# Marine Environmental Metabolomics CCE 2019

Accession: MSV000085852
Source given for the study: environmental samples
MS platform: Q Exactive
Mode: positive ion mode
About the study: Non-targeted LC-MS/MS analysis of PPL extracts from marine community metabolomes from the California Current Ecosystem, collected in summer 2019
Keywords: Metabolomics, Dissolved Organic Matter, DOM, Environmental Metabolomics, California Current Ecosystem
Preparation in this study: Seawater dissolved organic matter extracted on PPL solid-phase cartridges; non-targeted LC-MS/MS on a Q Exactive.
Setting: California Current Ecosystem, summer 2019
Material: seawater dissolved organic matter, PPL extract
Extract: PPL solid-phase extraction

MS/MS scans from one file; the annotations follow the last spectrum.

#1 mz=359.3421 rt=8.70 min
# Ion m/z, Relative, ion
79.055, 164, C6H7+
81.071, 999, C6H9+
83.086, 87, C6H11+
89.108, 209, C4H13N2+
91.055, 138, C7H7+
93.070, 437, C7H9+
95.049, 56, 
95.086, 518, C7H11+
105.070, 453, C8H9+
107.086, 531, C8H11+
109.102, 611, C8H13+
119.086, 599, C9H11+
121.101, 355, C9H13+
123.117, 208, C9H15+
131.086, 145, C10H11+
133.101, 318, C10H13+
135.117, 203, C10H15+
137.133, 85, C10H17+
145.101, 263, C11H13+
147.117, 257, C11H15+
149.133, 110, C11H17+
157.101, 71, C12H13+
159.117, 280, C12H15+
161.133, 167, C12H17+
173.133, 193, C13H17+
175.148, 82, C13H19+
187.148, 103, C14H19+
189.164, 89, C14H21+
201.164, 85, C15H21+
215.180, 109, C16H23+
299.164, 71, 
327.159, 68, 
332.737, 94, 
341.174, 64, 
342.316, 286, C24H40N+ (NH3 lost)
359.342, 789, precursor
#2 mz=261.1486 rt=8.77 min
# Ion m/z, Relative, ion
81.071, 24, C6H9+
99.027, 188, 
105.070, 23, C8H9+
107.086, 25, C8H11+
113.042, 24, 
119.086, 40, C9H11+
122.073, 26, 
127.058, 49, 
131.086, 40, C10H11+
141.037, 190, 
145.065, 31, C10H9O+
145.101, 48, C11H13+
155.053, 111, 
157.101, 36, C12H13+
159.081, 41, C11H11O+
159.117, 84, C12H15+
161.096, 87, C11H13O+
169.068, 27, 
173.063, 328, 
173.096, 62, C12H13O+ (C4H8O2 lost)
173.133, 67, C13H17+ (C3H4O3 lost)
177.091, 27, C11H13O2+ (C5H8O lost)
183.117, 62, C14H15+ (C2H6O3 lost)
187.079, 267, 
187.112, 560, C13H15O+ (C3H6O2 lost)
190.136, 23, 
201.093, 130, 
201.127, 247, C14H17O+ (C2H4O2 lost)
215.143, 32, C15H19O+ (CH2O2 lost)
229.087, 52, 
229.122, 67, C15H17O2+ (CH4O lost)
243.100, 24, 
243.138, 47, C16H19O2+ (H2O lost)
261.149, 999, precursor
#3 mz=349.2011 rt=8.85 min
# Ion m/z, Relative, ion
81.071, 410, C6H9+
95.086, 292, C7H11+
107.086, 326, C8H11+
119.086, 283, C9H11+
157.101, 314, C12H13+
159.117, 276, C12H15+
171.117, 418, C13H15+
173.096, 387, C12H13O+
175.112, 297, C12H15O+
183.117, 352, C14H15+
187.112, 291, C13H15O+
191.107, 278, C12H15O2+
193.086, 420, C11H13O3+
197.133, 319, C15H17+
201.128, 278, C14H17O+
203.107, 482, C13H15O2+
211.148, 445, C16H19+
215.107, 351, C14H15O2+
219.102, 620, C13H15O3+
221.117, 325, 
229.122, 727, C15H17O2+
243.138, 345, C16H19O2+
247.096, 313, 
257.118, 301, 
257.154, 999, C17H21O2+ (C3H8O3 lost)
261.148, 299, 
271.133, 405, C17H19O3+ (C3H10O2 lost)
271.169, 297, C18H23O2+ (C2H6O3 lost)
275.164, 439, C17H23O3+ (C3H6O2 lost)
285.184, 447, 
289.144, 360, C17H21O4+ (C3H8O lost)
303.196, 290, C19H27O3+ (CH2O2 lost)
313.179, 410, 
317.139, 356, 
331.191, 646, C20H27O4+ (H2O lost)
349.202, 600, precursor

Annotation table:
1 (359.3421): C24H43N2+; most likely C24H42N2 as [M+H]+. No structure assigned. Confidence 0.79.
2 (261.1486): Composition C16H21O3+; not identified further.
3 (349.2011): C20H29O5+; most likely C20H28O5 as [M+H]+. No structure assigned.
